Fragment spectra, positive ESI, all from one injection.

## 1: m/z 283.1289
mz 283.1292 intens 47 C13H19N2O5+ (precursor)
mz 265.1183 intens 7 C13H17N2O4+ loss of H2O
mz 247.1082 intens 6 C13H15N2O3+ loss of 2 H2O
mz 241.1177 intens 9 C11H17N2O4+ loss of C2H2O
mz 237.1227 intens 24 C12H17N2O3+ loss of CH2O2
mz 195.1126 intens 28 C10H15N2O2+ loss of C3H4O3
mz 178.1216 intens 18 C11H16NO+ loss of C2H3NO4
mz 178.0861 intens 32 C10H12NO2+ loss of C3H7NO3
mz 177.1018 intens 10 C10H13N2O+ loss of C3H6O4
mz 150.0912 intens 15 C9H12NO+ loss of C4H7NO4
mz 134.0962 intens 30 C9H12N+ loss of C4H7NO5
mz 130.0861 intens 11 C6H12NO2+ loss of C7H7NO3
mz 126.0913 intens 6 C7H12NO+ loss of C6H7NO4
mz 112.0755 intens 6 C6H10NO+ loss of C7H9NO4
mz 94.0286 intens 7 C5H4NO+ loss of C8H15NO4
mz 86.0963 intens 10 C5H12N+ loss of C8H7NO5
mz 84.0807 intens 100 C5H10N+ loss of C8H9NO5
mz 82.0650 intens 7 C5H8N+
-> C13H19N2O5+; most likely C13H18N2O5 as [M+H]+. No structure assigned. Class: Carboxylic acids and derivatives. Confidence 0.96. tR 202 s.

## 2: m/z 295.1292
mz 295.1288 intens 18 C14H19N2O5+ (precursor)
mz 251.1385 intens 23 C13H19N2O3+ loss of CO2
mz 235.1075 intens 11 C12H15N2O3+ loss of C2H4O2
mz 192.1018 intens 39 C11H14NO2+ loss of C3H5NO3
mz 163.1230 intens 16 C10H15N2+ loss of C4H4O5
mz 148.1119 intens 95 C10H14N+ loss of C4H5NO5
mz 146.0963 intens 37 C10H12N+ loss of C4H7NO5
mz 138.0545 intens 14 C7H8NO2+ loss of C7H11NO3
mz 136.0869 intens 32
mz 134.0964 intens 50 C9H12N+ loss of C5H7NO5
mz 130.0861 intens 13 C6H12NO2+ loss of C8H7NO3
mz 120.0807 intens 27 C8H10N+ loss of C6H9NO5
mz 98.0966 intens 13 C6H12N+ loss of C8H7NO5
mz 94.0650 intens 34 C6H8N+
mz 84.0807 intens 100 C5H10N+
mz 82.0651 intens 26 C5H8N+
mz 80.0493 intens 16 C5H6N+
mz 67.0543 intens 16 C5H7+
-> Tentative composition C14H19N2O5+. Confidence 0.69. tR 212 s.

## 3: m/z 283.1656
mz 283.1655 intens 33 C14H23N2O4+ (precursor)
mz 237.1591 intens 18 C13H21N2O2+ loss of CH2O2
mz 237.1235 intens 11 C12H17N2O3+ loss of C2H6O
mz 195.1490 intens 16 C11H19N2O+ loss of C3H4O3
mz 195.1127 intens 18 C10H15N2O2+ loss of C4H8O2
mz 194.0632 intens 15
mz 188.0704 intens 100 C11H10NO2+ loss of C3H13NO2
mz 178.1224 intens 45 C11H16NO+ loss of C3H7NO3
mz 178.0863 intens 12 C10H12NO2+ loss of C4H11NO2
mz 150.0913 intens 12 C9H12NO+ loss of C5H11NO3
mz 146.0599 intens 84 C9H8NO+ loss of C5H15NO3
mz 144.0806 intens 23 C10H10N+ loss of C4H13NO4
mz 134.0963 intens 12 C9H12N+ loss of C5H11NO4
mz 126.0912 intens 13 C7H12NO+ loss of C7H11NO3
mz 118.0650 intens 42 C8H8N+ loss of C6H15NO4
mz 96.0443 intens 17 C5H6NO+ loss of C9H17NO3
mz 84.0807 intens 93 C5H10N+ loss of C9H13NO4
mz 82.0650 intens 33 C5H8N+
-> C14H23N2O4+; most likely C14H22N2O4 as [M+H]+. No structure assigned. Confidence 0.82. tR 217 s.
Possible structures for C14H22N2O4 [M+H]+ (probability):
C#CCCCC(=O)NCCCCC(NC(C)=O)C(=O)O (in silico): 0.12
CC(=O)NC(CCCCN1CCC=C(C=O)C1)C(=O)O: 0.03
something else: 0.85

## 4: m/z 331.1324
mz 331.1312 intens 23 C14H23N2O5S+ (precursor)
mz 313.1205 intens 39 C14H21N2O4S+ loss of H2O
mz 253.0980 intens 10
mz 226.0883 intens 5 C11H16NO2S+ loss of C3H7NO3
mz 208.0789 intens 55 C11H14NOS+ loss of C3H9NO4
mz 180.0475 intens 5 C9H10NOS+ loss of C5H13NO4
mz 130.0862 intens 13 C6H12NO2+
mz 128.0705 intens 100 C6H10NO2+
mz 126.0912 intens 6 C7H12NO+
mz 123.0803 intens 9 C8H11O+
mz 95.0853 intens 6 C7H11+
mz 86.0962 intens 11 C5H12N+
mz 85.0283 intens 19 C4H5O2+
mz 84.0807 intens 73 C5H10N+
mz 82.0650 intens 29 C5H8N+
mz 70.0651 intens 8 C4H8N+
mz 67.0542 intens 6 C5H7+
mz 56.0497 intens 5 C3H6N+
-> Ion formula C14H23N2O5S+; adduct and structure open. Confidence 0.94. tR 214 s.

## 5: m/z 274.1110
mz 274.1114 intens 14 C12H20NO4S+ (precursor)
mz 257.0837 intens 42 C12H17O4S+ loss of NH3
mz 197.0808 intens 40 C10H13O4+ loss of C2H7NS
mz 179.0700 intens 29 C10H11O3+ loss of C2H9NOS
mz 161.0596 intens 16 C10H9O2+ loss of C2H11NO2S
mz 151.0752 intens 41 C9H11O2+ loss of C3H9NO2S
mz 137.0595 intens 22 C8H9O2+ loss of C4H11NO2S
mz 135.0803 intens 8 C9H11O+ loss of C3H9NO3S
mz 133.0647 intens 39 C9H9O+ loss of C3H11NO3S
mz 126.0218 intens 14
mz 119.0490 intens 34 C8H7O+ loss of C4H13NO3S
mz 111.0441 intens 8 C6H7O2+ loss of C6H13NO2S
mz 109.0648 intens 17 C7H9O+ loss of C5H11NO3S
mz 105.0698 intens 100 C8H9+ loss of C4H11NO4S
mz 93.0700 intens 10 C7H9+ loss of C5H11NO4S
mz 91.0542 intens 60 C7H7+ loss of C5H13NO4S
mz 84.0807 intens 9
mz 67.0543 intens 17 C5H7+
-> Tentative composition C12H20NO4S+. Confidence 0.80. tR 205 s.

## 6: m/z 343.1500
mz 343.1490 intens 31 C15H23N2O7+ (precursor)
mz 325.1385 intens 12 C15H21N2O6+ loss of H2O
mz 238.1069 intens 5 C12H16NO4+ loss of C3H7NO3
mz 229.1538 intens 6 C11H21N2O3+ loss of C4H2O4
mz 189.1225 intens 7 C8H17N2O3+ loss of C7H6O4
mz 154.0501 intens 9 C7H8NO3+ loss of C8H15NO4
mz 140.0338 intens 6 C6H6NO3+
mz 134.0961 intens 9 C9H12N+
mz 130.0862 intens 14 C6H12NO2+
mz 129.1022 intens 6 C6H13N2O+
mz 126.0908 intens 8 C7H12NO+
mz 116.0707 intens 5 C5H10NO2+
mz 86.0963 intens 14 C5H12N+
mz 86.0599 intens 5 C4H8NO+
mz 84.0807 intens 100 C5H10N+
mz 82.0650 intens 5 C5H8N+
mz 70.0651 intens 24 C4H8N+
mz 67.0543 intens 6 C5H7+
-> C15H23N2O7+; most likely C15H22N2O7 as [M+H]+. No structure assigned. Class: Carboxylic acids and derivatives. Confidence 0.72. tR 210 s.

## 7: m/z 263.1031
mz 263.1037 intens 6 C13H15N2O4+ (precursor)
mz 245.0920 intens 12 C13H13N2O3+ loss of H2O
mz 221.0918 intens 23 C11H13N2O3+ loss of C2H2O
mz 217.0969 intens 10 C12H13N2O2+ loss of CH2O2
mz 203.0813 intens 19 C11H11N2O2+ loss of C2H4O2
mz 175.0864 intens 57 C10H11N2O+ loss of C3H4O3
mz 158.0599 intens 39 C10H8NO+ loss of C3H7NO3
mz 157.0759 intens 95 C10H9N2+ loss of C3H6O4
mz 132.0442 intens 15 C8H6NO+ loss of C5H9NO3
mz 130.0650 intens 35 C9H8N+ loss of C4H7NO4
mz 128.0528 intens 14
mz 120.0807 intens 100 C8H10N+ loss of C5H5NO4
mz 116.0705 intens 82 C5H10NO2+ loss of C8H5NO2
mz 103.0540 intens 5 C8H7+ loss of C5H8N2O4
mz 91.0541 intens 9 C7H7+ loss of C6H8N2O4
mz 70.0651 intens 75 C4H8N+ loss of C9H7NO4
-> Ion formula C13H15N2O4+; adduct and structure open. Confidence 0.92. tR 217 s.

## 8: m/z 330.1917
mz 330.1905 intens 97 C16H28NO6+ (precursor)
mz 253.1149 intens 7
mz 169.0860 intens 7 C9H13O3+ loss of C7H15NO3
mz 151.0752 intens 40 C9H11O2+ loss of C7H17NO4
mz 144.1020 intens 6 C7H14NO2+ loss of C9H14O4
mz 132.0444 intens 8 C8H6NO+ loss of C8H22O5
mz 128.0706 intens 5 C6H10NO2+
mz 123.0803 intens 54 C8H11O+
mz 116.0704 intens 5 C5H10NO2+
mz 105.0697 intens 12 C8H9+
mz 95.0855 intens 28 C7H11+
mz 86.0963 intens 19 C5H12N+
mz 85.0283 intens 100 C4H5O2+
mz 84.0807 intens 22 C5H10N+
mz 82.0651 intens 5 C5H8N+
mz 81.0696 intens 12 C6H9+
mz 70.0651 intens 12 C4H8N+
mz 60.0810 intens 22 C3H10N+
-> [M+H]+ of CAR 9:2;O2, C16H27NO6 (rule-based lipid annotation). tR 215 s.

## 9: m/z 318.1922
mz 318.1899 intens 82 C15H28NO6+ (precursor)
mz 259.1173 intens 9 C12H19O6+ loss of C3H9N
mz 175.0964 intens 14 C8H15O4+ loss of C7H13NO2
mz 157.0856 intens 17 C8H13O3+ loss of C7H15NO3
mz 147.0917 intens 6
mz 144.1020 intens 5 C7H14NO2+ loss of C8H14O4
mz 139.0754 intens 10 C8H11O2+ loss of C7H17NO4
mz 129.0910 intens 7 C7H13O2+ loss of C8H15NO4
mz 114.0662 intens 8
mz 111.0803 intens 18 C7H11O+
mz 86.0963 intens 14 C5H12N+
mz 85.0283 intens 100 C4H5O2+
mz 84.0807 intens 7 C5H10N+
mz 83.0855 intens 28 C6H11+
mz 69.0698 intens 6 C5H9+
mz 60.0809 intens 14 C3H10N+
mz 55.0544 intens 9 C4H7+
-> [M+H]+ of CAR 8:1;O2, C15H27NO6 (rule-based lipid annotation). tR 210 s.

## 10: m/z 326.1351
mz 309.1082 intens 18 C14H17N2O6+ loss of NH3
mz 281.1129 intens 28 C13H17N2O5+ loss of CH3NO
mz 263.1023 intens 20 C13H15N2O4+ loss of CH5NO2
mz 249.0865 intens 29 C12H13N2O4+ loss of C2H7NO2
mz 245.0923 intens 15 C13H13N2O3+ loss of CH7NO3
mz 222.0757 intens 27 C11H12NO4+ loss of C3H8N2O2
mz 221.0917 intens 14 C11H13N2O3+ loss of C3H7NO3
mz 204.0652 intens 23 C11H10NO3+ loss of C3H10N2O3
mz 203.0812 intens 100 C11H11N2O2+ loss of C3H9NO4
mz 183.1126 intens 17 C9H15N2O2+ loss of C5H5NO4
mz 178.0859 intens 18 C10H12NO2+ loss of C4H8N2O4
mz 176.0704 intens 35 C10H10NO2+ loss of C4H10N2O4
mz 155.1177 intens 23 C8H15N2O+ loss of C6H5NO5
mz 134.0963 intens 20 C9H12N+ loss of C5H8N2O6
mz 116.0707 intens 10 C5H10NO2+
mz 84.0807 intens 35 C5H10N+
mz 82.0651 intens 9 C5H8N+
mz 70.0651 intens 38 C4H8N+
-> Tentative composition C14H20N3O6+. Confidence 0.78. tR 216 s.

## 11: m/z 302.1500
mz 302.1492 intens 15 C16H20N3O3+ (precursor)
mz 285.1231 intens 51 C16H17N2O3+ loss of NH3
mz 171.0762 intens 4
mz 170.0599 intens 22 C11H8NO+ loss of C5H12N2O2
mz 160.0756 intens 5
mz 159.0916 intens 100 C10H11N2+ loss of C6H9NO3
mz 144.0807 intens 13 C10H10N+ loss of C6H10N2O3
mz 142.0652 intens 6
mz 132.0807 intens 47 C9H10N+ loss of C7H10N2O3
mz 130.0652 intens 19
mz 125.0706 intens 5
mz 116.0706 intens 18
mz 114.0548 intens 20
mz 84.0807 intens 8
mz 70.0651 intens 37
-> C16H19N3O3, [M+H]+: trp-pro or an isomer (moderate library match). NC(Cc1c[nH]c2ccccc12)C(=O)N1CCCC1C(=O)O. Compound class: Carboxylic acids and derivatives. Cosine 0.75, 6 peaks. tR 222 s.

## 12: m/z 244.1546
mz 244.1529 intens 8 C12H22NO4+ (precursor)
mz 169.1221 intens 11 C10H17O2+ loss of C2H5NO2
mz 167.0702 intens 13 C9H11O3+ loss of C3H11NO
mz 151.1116 intens 9 C10H15O+ loss of C2H7NO3
mz 126.0219 intens 7
mz 123.1168 intens 100 C9H15+ loss of C3H7NO4
mz 109.1011 intens 10 C8H13+ loss of C4H9NO4
mz 91.0542 intens 7 C7H7+ loss of C5H15NO4
mz 81.0698 intens 26 C6H9+ loss of C6H13NO4
mz 70.0652 intens 4 C4H8N+ loss of C8H14O4
mz 67.0543 intens 5 C5H7+ loss of C7H15NO4
-> Ion formula C12H22NO4+; adduct and structure open. Class: Carboxylic acids and derivatives. Confidence 0.99. tR 208 s.

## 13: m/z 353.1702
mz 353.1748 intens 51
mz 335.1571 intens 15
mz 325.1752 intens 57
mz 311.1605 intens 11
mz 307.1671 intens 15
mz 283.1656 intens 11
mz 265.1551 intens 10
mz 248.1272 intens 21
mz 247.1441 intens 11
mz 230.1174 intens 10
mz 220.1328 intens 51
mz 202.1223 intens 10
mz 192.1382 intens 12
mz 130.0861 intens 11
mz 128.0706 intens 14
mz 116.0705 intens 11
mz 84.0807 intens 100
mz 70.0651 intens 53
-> Unknown. tR 220 s.

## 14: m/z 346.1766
mz 346.1751 intens 100 C18H24N3O4+ (precursor)
mz 328.1654 intens 29 C18H22N3O3+ loss of H2O
mz 247.1294 intens 12
mz 241.1327 intens 10 C15H17N2O+ loss of C3H7NO3
mz 223.1229 intens 10 C15H15N2+ loss of C3H9NO4
mz 201.1233 intens 66 C9H17N2O3+ loss of C9H7NO
mz 155.1177 intens 39 C8H15N2O+ loss of C10H9NO3
mz 142.0861 intens 20 C7H12NO2+
mz 130.0653 intens 17 C9H8N+
mz 128.0706 intens 20 C6H10NO2+
mz 113.1072 intens 17 C6H13N2+
mz 98.0963 intens 14 C6H12N+
mz 96.0807 intens 28 C6H10N+
mz 86.0963 intens 33 C5H12N+
mz 84.0807 intens 60 C5H10N+
mz 82.0650 intens 13 C5H8N+
mz 72.0807 intens 32 C4H10N+
mz 70.0651 intens 27 C4H8N+
-> Tentative composition C18H24N3O4+. Confidence 0.70. tR 211 s.
Possible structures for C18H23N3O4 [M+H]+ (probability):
CC(=O)NC(CCCCNCC(=O)c1c[nH]c2ccccc12)C(=O)O (in silico): 0.16
something else: 0.84

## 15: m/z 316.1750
mz 316.1747 intens 59 C15H26NO6+ (precursor)
mz 257.1016 intens 10 C12H17O6+ loss of C3H9N
mz 239.0904 intens 5 C12H15O5+ loss of C3H11NO
mz 211.0907 intens 11
mz 155.0704 intens 8 C8H11O3+ loss of C7H15NO3
mz 137.0597 intens 21 C8H9O2+ loss of C7H17NO4
mz 127.0754 intens 9 C7H11O2+ loss of C8H15NO4
mz 114.0662 intens 5
mz 109.0646 intens 13 C7H9O+
mz 86.0964 intens 10 C5H12N+
mz 85.0283 intens 100 C4H5O2+
mz 84.0807 intens 17 C5H10N+
mz 81.0698 intens 18 C6H9+
mz 70.0651 intens 12 C4H8N+
mz 60.0809 intens 10 C3H10N+
-> acylcarnitine; CAR 8:2;O2; C15H25NO6; [M+H]+. tR 195 s.

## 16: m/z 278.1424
mz 278.1419 intens 69 C12H24NO4S+ (precursor)
mz 219.0699 intens 8
mz 117.0367 intens 5 C5H9OS+ loss of C7H15NO3
mz 103.0388 intens 7 C4H7O3+ loss of C8H17NOS
mz 89.0418 intens 12 C4H9S+ loss of C8H15NO4
mz 85.0283 intens 100 C4H5O2+ loss of C8H19NO2S
mz 60.0810 intens 9 C3H10N+
mz 55.0544 intens 4 C4H7+
-> Ion formula C12H24NO4S+; adduct and structure open. Class: Fatty Acyls. Confidence 0.97. tR 208 s.

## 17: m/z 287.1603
mz 287.1610 intens 18 C13H23N2O5+ (precursor)
mz 269.1491 intens 16 C13H21N2O4+ loss of H2O
mz 245.1492 intens 14 C11H21N2O4+ loss of C2H2O
mz 241.1543 intens 51 C12H21N2O3+ loss of CH2O2
mz 223.1437 intens 5 C12H19N2O2+ loss of CH2O2 + H2O
mz 199.1439 intens 49 C10H19N2O2+ loss of C3H4O3
mz 181.1333 intens 46 C10H17N2O+ loss of C3H6O4
mz 164.1068 intens 7 C10H14NO+ loss of C3H9NO4
mz 154.1224 intens 5 C9H16NO+ loss of C4H7NO4
mz 136.1119 intens 11 C9H14N+ loss of C4H9NO5
mz 126.0912 intens 18 C7H12NO+ loss of C6H11NO4
mz 116.0705 intens 5 C5H10NO2+ loss of C8H13NO3
mz 84.0807 intens 100 C5H10N+
mz 70.0651 intens 5 C4H8N+
-> C13H23N2O5+; most likely C13H22N2O5 as [M+H]+. No structure assigned. Class: Carboxylic acids and derivatives. Confidence 0.97. tR 205 s.
Possible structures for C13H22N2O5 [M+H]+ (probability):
CC(=O)NC(CCCCN1CCCC1C(=O)O)C(=O)O (in silico): 0.19
something else: 0.81

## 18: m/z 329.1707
mz 329.1703 intens 19 C15H25N2O6+ (precursor)
mz 311.1596 intens 100 C15H23N2O5+ loss of H2O
mz 293.1503 intens 5 C15H21N2O4+ loss of 2 H2O
mz 269.1489 intens 13 C13H21N2O4+ loss of C2H4O2
mz 268.1414 intens 20 C13H20N2O4+•
mz 224.0921 intens 5 C11H14NO4+ loss of C4H11NO2
mz 164.1069 intens 7 C10H14NO+ loss of C5H11NO5
mz 154.0866 intens 5 C8H12NO2+ loss of C7H13NO4
mz 152.1068 intens 4 C9H14NO+ loss of C6H11NO5
mz 130.0862 intens 18 C6H12NO2+ loss of C9H13NO4
mz 128.0706 intens 8 C6H10NO2+
mz 126.0914 intens 10 C7H12NO+
mz 112.0755 intens 5 C6H10NO+
mz 110.0598 intens 10 C6H8NO+
mz 85.0647 intens 5 C5H9O+
mz 84.0807 intens 81 C5H10N+
mz 82.0649 intens 5 C5H8N+
mz 70.0651 intens 6 C4H8N+
-> Ion formula C15H25N2O6+; adduct and structure open. Class: Carboxylic acids and derivatives. Confidence 0.99. tR 199 s.

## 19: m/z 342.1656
mz 342.1654 intens 8 C15H24N3O6+ (precursor)
mz 324.1548 intens 10 C15H22N3O5+ loss of H2O
mz 300.1546 intens 7 C13H22N3O5+ loss of C2H2O
mz 296.1598 intens 33 C14H22N3O4+ loss of CH2O2
mz 254.1492 intens 63 C12H20N3O3+ loss of C3H4O3
mz 227.1383 intens 6 C11H19N2O3+ loss of C4H5NO3
mz 199.1436 intens 8 C10H19N2O2+ loss of C5H5NO4
mz 144.0806 intens 6 C10H10N+ loss of C5H14N2O6
mz 126.0910 intens 4 C7H12NO+
mz 116.0706 intens 7 C5H10NO2+
mz 86.0963 intens 7 C5H12N+
mz 86.0598 intens 14 C4H8NO+
mz 84.0806 intens 100 C5H10N+
mz 70.0651 intens 9 C4H8N+
-> C15H24N3O6+; most likely C15H23N3O6 as [M+H]+. No structure assigned. Confidence 0.82. tR 201 s.

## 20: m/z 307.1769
mz 307.1755 intens 100 C15H23N4O3+ (precursor)
mz 290.1497 intens 4 C15H20N3O3+ loss of NH3
mz 189.0905 intens 7 C12H13O2+ loss of C3H10N4O
mz 185.1074 intens 4 C12H13N2+ loss of C3H10N2O3
mz 167.0700 intens 4 C9H11O3+ loss of C6H12N4
mz 160.1120 intens 14 C11H14N+ loss of C4H9N3O3
mz 158.0600 intens 5 C10H8NO+ loss of C5H15N3O2
mz 143.0854 intens 15 C11H11+ loss of C4H12N4O3
mz 131.0853 intens 5 C10H11+ loss of C5H12N4O3
mz 130.0649 intens 5 C9H8N+ loss of C6H15N3O3
mz 128.0620 intens 6 C10H8+•
mz 117.0698 intens 13 C9H9+ loss of C6H14N4O3
mz 112.0868 intens 4 C5H10N3+ loss of C10H13NO3
mz 91.0542 intens 6 C7H7+
mz 84.0807 intens 6 C5H10N+
mz 72.0556 intens 26
mz 70.0651 intens 12 C4H8N+
mz 60.0557 intens 6
-> C15H23N4O3+; most likely C15H22N4O3 as [M+H]+. No structure assigned. Confidence 0.75. tR 206 s.

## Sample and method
Organism or sample type: Mus musculus
MS platform: Q Exactive
Material: feces
Strain: C57BL/6J
Method: Q Exactive
Data set: Hyperglycemic Gut Antibiotic Resilience
